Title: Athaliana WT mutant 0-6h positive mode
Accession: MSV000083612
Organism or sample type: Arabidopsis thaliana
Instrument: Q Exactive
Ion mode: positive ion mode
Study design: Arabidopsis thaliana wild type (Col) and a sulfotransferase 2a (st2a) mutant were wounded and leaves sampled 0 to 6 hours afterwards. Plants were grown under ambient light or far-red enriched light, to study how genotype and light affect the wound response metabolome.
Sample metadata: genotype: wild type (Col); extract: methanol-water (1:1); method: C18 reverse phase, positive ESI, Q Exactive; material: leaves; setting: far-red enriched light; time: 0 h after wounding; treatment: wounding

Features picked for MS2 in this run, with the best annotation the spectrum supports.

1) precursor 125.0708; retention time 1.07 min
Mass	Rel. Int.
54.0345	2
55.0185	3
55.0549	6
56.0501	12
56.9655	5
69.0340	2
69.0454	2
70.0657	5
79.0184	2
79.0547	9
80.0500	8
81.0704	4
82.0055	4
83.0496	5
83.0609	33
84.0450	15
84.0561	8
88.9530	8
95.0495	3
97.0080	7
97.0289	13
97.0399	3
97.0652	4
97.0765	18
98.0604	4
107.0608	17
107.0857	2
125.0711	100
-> Ion formula C6H9N2O+; adduct and structure open. Confidence 0.95.
Assigned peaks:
125.0711 C6H9N2O+ precursor
107.0608 C6H7N2+ (H2O lost)
98.0604 C5H8NO+ (HCN lost)
97.0765 C5H9N2+ (CO lost)
97.0399 C4H5N2O+ (C2H4 lost)
84.0450 C4H6NO+ (C2H3N lost)
83.0609 C4H7N2+ (C2H2O lost)
83.0496 C5H7O+ (CH2N2 lost)
80.0500 C5H6N+ (CH3NO lost)
79.0184 C5H3O+ (CH6N2 lost)
70.0657 C4H8N+ (C2HNO lost)
69.0454 C3H5N2+ (C3H4O lost)
69.0340 C4H5O+ (C2H4N2 lost)
56.0501 C3H6N+ (C3H3NO lost)
55.0549 C4H7+ (C2H2N2O lost)
55.0185 C3H3O+ (C3H6N2 lost)
54.0345 C3H4N+ (C3H5NO lost)

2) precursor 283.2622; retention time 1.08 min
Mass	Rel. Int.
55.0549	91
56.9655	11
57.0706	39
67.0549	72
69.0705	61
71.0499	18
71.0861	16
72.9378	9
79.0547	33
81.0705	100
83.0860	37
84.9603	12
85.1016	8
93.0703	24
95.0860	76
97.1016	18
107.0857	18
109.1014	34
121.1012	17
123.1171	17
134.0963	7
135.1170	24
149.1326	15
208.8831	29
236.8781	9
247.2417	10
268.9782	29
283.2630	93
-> Ion C18H35O2+, likely [M+H]+ of C18H34O2; structure open. Confidence 0.79.
Assigned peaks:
283.2630 C18H35O2+ precursor
149.1326 C11H17+
135.1170 C10H15+
123.1171 C9H15+
121.1012 C9H13+
109.1014 C8H13+
107.0857 C8H11+
97.1016 C7H13+
95.0860 C7H11+
93.0703 C7H9+
85.1016 C6H13+
83.0860 C6H11+
81.0705 C6H9+
79.0547 C6H7+
71.0861 C5H11+
71.0499 C4H7O+
69.0705 C5H9+
67.0549 C5H7+
57.0706 C4H9+
55.0549 C4H7+

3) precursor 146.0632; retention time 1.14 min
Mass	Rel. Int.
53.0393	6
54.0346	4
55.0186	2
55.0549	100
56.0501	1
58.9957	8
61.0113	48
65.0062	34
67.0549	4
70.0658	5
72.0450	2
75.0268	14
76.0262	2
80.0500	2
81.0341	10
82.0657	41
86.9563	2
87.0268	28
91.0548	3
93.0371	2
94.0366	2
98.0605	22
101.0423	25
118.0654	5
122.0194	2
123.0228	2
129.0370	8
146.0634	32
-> Ion formula C6H12NOS+; adduct and structure open. Class: Sulfoxides. Confidence 1.00.
Assigned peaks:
146.0634 C6H12NOS+ precursor
129.0370 C6H9OS+ (NH3 lost)
101.0423 C5H9S+ (CH3NO lost)
98.0605 C5H8NO+ (CH4S lost)
87.0268 C4H7S+ (C2H5NO lost)
82.0657 C5H8N+ (CH4OS lost)
81.0341 C5H5O+ (CH7NS lost)
75.0268 C3H7S+ (C3H5NO lost)
70.0658 C4H8N+ (C2H4OS lost)
65.0062 CH5OS+ (C5H7N lost)
61.0113 C2H5S+ (C4H7NO lost)
58.9957 C2H3S+ (C4H9NO lost)
55.0549 C4H7+ (C2H5NOS lost)
53.0393 C4H5+ (C2H7NOS lost)

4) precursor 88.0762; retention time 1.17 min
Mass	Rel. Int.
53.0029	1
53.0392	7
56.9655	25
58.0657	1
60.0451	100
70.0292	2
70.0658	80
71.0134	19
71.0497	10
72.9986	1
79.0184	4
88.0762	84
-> Ion C4H10NO+, likely [M+H]+ of C4H9NO; structure open. Confidence 0.91.
Ranked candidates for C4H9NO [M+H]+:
N-ethylacetamide, CCNC(C)=O: 0.41
3-methylazetidin-2-ol, CC1CNC1O: 0.06
1-methylazetidin-2-ol, CN1CCC1O: 0.06
2-methylazetidin-2-ol, CC1(O)CCN1: 0.04
none of these: 0.43
Assigned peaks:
88.0762 C4H10NO+ precursor
71.0497 C4H7O+ (NH3 lost)
70.0658 C4H8N+ (H2O lost)
60.0451 C2H6NO+ (C2H4 lost)
53.0392 C4H5+ (H2O + NH3 lost)

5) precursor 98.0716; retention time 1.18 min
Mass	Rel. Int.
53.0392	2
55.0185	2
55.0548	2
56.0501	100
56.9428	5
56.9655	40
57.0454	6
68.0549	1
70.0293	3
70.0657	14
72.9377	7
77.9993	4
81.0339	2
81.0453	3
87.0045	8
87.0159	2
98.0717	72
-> Ion C4H8N3+, likely [M+H]+ of C4H7N3; structure open. Confidence 0.91.
Assigned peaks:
98.0717 C4H8N3+ precursor
57.0454 C2H5N2+ (C2H3N lost)
56.0501 C3H6N+ (CH2N2 lost)

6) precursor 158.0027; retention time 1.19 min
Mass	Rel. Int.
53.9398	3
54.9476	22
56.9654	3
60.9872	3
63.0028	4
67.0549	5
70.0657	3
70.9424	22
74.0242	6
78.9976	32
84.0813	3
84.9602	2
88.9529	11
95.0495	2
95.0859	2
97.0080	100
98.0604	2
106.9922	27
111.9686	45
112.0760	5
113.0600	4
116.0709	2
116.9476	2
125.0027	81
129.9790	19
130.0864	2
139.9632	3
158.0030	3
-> Unknown.

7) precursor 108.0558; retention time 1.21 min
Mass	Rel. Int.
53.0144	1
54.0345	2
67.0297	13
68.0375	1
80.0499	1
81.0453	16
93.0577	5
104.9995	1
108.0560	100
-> Ion formula C5H6N3+; adduct and structure open. Confidence 0.98.
Assigned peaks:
108.0560 C5H6N3+ precursor
81.0453 C4H5N2+ (HCN lost)
67.0297 C3H3N2+ (C2H3N lost)
54.0345 C3H4N+ (C2H2N2 lost)

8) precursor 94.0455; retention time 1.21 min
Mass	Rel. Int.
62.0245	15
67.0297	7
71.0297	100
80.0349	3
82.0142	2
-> Unassigned.

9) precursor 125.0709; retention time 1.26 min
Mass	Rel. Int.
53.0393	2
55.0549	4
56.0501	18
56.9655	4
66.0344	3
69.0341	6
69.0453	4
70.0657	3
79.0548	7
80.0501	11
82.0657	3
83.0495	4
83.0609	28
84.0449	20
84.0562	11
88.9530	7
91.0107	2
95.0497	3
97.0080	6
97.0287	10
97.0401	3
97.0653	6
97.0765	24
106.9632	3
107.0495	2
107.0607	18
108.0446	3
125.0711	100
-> Ion formula C6H9N2O+; adduct and structure open. Confidence 0.94.
Assigned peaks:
125.0711 C6H9N2O+ precursor
108.0446 C6H6NO+ (NH3 lost)
107.0607 C6H7N2+ (H2O lost)
97.0765 C5H9N2+ (CO lost)
97.0401 C4H5N2O+ (C2H4 lost)
84.0449 C4H6NO+ (C2H3N lost)
83.0609 C4H7N2+ (C2H2O lost)
83.0495 C5H7O+ (CH2N2 lost)
82.0657 C5H8N+ (HNCO lost)
80.0501 C5H6N+ (CH3NO lost)
70.0657 C4H8N+ (C2HNO lost)
69.0453 C3H5N2+ (C3H4O lost)
69.0341 C4H5O+ (C2H4N2 lost)
66.0344 C4H4N+ (C2H5NO lost)
56.0501 C3H6N+ (C3H3NO lost)
55.0549 C4H7+ (C2H2N2O lost)
53.0393 C4H5+ (C2H4N2O lost)

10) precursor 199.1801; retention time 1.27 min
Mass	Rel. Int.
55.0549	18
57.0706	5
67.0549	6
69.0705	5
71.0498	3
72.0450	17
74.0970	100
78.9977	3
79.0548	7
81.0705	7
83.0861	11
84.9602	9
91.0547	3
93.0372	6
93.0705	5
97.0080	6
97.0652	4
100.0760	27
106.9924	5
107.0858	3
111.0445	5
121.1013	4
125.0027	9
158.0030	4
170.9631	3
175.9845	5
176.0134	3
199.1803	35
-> Ion C11H23N2O+, likely [M+H]+ of C11H22N2O; structure open. Confidence 0.98.
Ranked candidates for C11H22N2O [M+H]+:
3-cyclohexyl-1,1-diethylurea, CCN(CC)C(=O)NC1CCCCC1: 0.22
3-(cyclopentylmethyl)-1,1-diethylurea, CCN(CC)C(=O)NCC1CCCC1: 0.04
none of these: 0.74
Assigned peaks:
199.1803 C11H23N2O+ precursor
121.1013 C9H13+ (C2H10N2O lost)
100.0760 C5H10NO+ (C6H13N lost)
93.0705 C7H9+
83.0861 C6H11+
81.0705 C6H9+
79.0548 C6H7+
74.0970 C4H12N+
72.0450 C3H6NO+
69.0705 C5H9+
67.0549 C5H7+
57.0706 C4H9+
55.0549 C4H7+

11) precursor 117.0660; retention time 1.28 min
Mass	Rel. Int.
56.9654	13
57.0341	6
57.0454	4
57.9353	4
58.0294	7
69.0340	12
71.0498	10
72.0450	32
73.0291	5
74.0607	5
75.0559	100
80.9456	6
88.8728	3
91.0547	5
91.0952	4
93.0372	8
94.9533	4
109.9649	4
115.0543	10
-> Ion C4H9N2O2+, likely [M+H]+ of C4H8N2O2; structure open. Confidence 0.97.
Ranked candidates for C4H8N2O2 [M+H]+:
CC(=O)NNC(C)=O: 0.20
N-Acetylglycinamide, CC(=O)NCC(N)=O: 0.11
N-(formamidomethyl)acetamide, CC(=O)NCNC=O: 0.05
none of these: 0.64
Assigned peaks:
75.0559 C2H7N2O+ (C2H2O lost)
74.0607 C3H8NO+ (HNCO lost)
73.0291 C3H5O2+ (CH4N2 lost)
72.0450 C3H6NO+ (CH3NO lost)
58.0294 C2H4NO+ (C2H5NO lost)
57.0341 C3H5O+ (CH4N2O lost)

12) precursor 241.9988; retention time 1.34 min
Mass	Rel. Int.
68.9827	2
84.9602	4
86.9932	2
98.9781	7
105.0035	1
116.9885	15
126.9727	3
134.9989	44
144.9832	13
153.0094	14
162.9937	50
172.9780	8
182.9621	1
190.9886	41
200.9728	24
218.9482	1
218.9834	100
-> No annotation.

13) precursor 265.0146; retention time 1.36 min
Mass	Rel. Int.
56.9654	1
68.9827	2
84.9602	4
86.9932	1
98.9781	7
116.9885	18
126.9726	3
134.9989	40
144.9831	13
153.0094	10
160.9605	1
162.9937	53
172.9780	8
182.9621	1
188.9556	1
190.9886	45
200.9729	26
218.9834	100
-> Unassigned.

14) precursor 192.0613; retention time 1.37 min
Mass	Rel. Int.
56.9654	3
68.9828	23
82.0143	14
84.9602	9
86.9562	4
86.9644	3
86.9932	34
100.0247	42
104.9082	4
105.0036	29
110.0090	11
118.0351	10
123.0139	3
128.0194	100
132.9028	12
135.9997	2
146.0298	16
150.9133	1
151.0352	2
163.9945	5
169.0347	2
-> Unknown.

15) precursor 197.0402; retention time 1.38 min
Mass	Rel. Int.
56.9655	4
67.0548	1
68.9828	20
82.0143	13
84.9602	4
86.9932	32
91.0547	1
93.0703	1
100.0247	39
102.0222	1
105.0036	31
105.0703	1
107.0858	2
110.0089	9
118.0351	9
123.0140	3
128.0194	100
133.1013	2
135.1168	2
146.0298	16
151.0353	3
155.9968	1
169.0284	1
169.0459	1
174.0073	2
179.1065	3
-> No confident match or formula.

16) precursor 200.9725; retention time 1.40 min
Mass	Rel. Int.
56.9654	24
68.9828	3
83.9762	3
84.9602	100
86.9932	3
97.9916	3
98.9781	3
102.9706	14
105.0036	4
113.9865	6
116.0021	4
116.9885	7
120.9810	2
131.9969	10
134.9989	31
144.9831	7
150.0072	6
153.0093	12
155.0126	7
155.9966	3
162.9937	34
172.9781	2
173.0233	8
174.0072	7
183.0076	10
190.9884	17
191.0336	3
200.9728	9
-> Unknown.

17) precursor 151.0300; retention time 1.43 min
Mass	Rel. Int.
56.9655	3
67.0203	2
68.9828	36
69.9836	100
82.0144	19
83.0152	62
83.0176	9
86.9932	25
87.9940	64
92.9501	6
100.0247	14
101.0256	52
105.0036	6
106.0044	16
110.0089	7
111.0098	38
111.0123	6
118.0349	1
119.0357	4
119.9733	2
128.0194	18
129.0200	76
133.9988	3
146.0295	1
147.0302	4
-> Unknown.

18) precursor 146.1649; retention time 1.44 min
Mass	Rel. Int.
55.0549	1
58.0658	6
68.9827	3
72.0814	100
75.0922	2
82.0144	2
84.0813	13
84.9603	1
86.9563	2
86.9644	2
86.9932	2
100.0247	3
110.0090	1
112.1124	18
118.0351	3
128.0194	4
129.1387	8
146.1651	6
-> spermidine, C7H19N3, [M+H]+, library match (level 2). SMILES NCCCCNCCCN.
Assigned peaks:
146.1651 C7H20N3+ precursor
129.1387 C7H17N2+ (NH3 lost)
75.0922 C3H11N2+ (C4H9N lost)
72.0814 C4H10N+ (C3H10N2 lost)
58.0658 C3H8N+ (C4H12N2 lost)
55.0549 C4H7+ (C3H13N3 lost)

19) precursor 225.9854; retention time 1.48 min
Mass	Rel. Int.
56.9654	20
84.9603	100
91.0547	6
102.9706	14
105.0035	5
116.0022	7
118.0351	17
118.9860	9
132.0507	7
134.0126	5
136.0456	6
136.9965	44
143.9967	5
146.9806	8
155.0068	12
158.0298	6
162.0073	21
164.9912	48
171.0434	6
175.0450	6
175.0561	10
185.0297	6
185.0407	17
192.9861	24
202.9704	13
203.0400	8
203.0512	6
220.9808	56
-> Unassigned.

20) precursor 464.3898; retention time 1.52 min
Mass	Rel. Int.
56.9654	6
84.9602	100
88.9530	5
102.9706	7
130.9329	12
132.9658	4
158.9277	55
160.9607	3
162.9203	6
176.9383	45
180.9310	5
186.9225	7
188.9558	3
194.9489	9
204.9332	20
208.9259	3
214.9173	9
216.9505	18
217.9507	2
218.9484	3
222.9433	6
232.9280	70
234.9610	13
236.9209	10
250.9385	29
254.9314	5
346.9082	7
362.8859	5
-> Not annotated.

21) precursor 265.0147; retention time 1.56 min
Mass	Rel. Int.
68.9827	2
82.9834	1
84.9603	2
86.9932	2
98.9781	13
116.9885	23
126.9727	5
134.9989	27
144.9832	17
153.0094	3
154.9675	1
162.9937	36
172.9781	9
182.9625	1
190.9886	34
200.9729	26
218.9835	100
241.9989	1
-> No annotation.

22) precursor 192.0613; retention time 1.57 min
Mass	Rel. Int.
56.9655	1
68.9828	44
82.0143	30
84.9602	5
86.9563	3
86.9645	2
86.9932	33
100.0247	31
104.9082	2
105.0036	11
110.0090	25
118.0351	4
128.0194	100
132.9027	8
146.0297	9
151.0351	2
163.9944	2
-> Unknown.
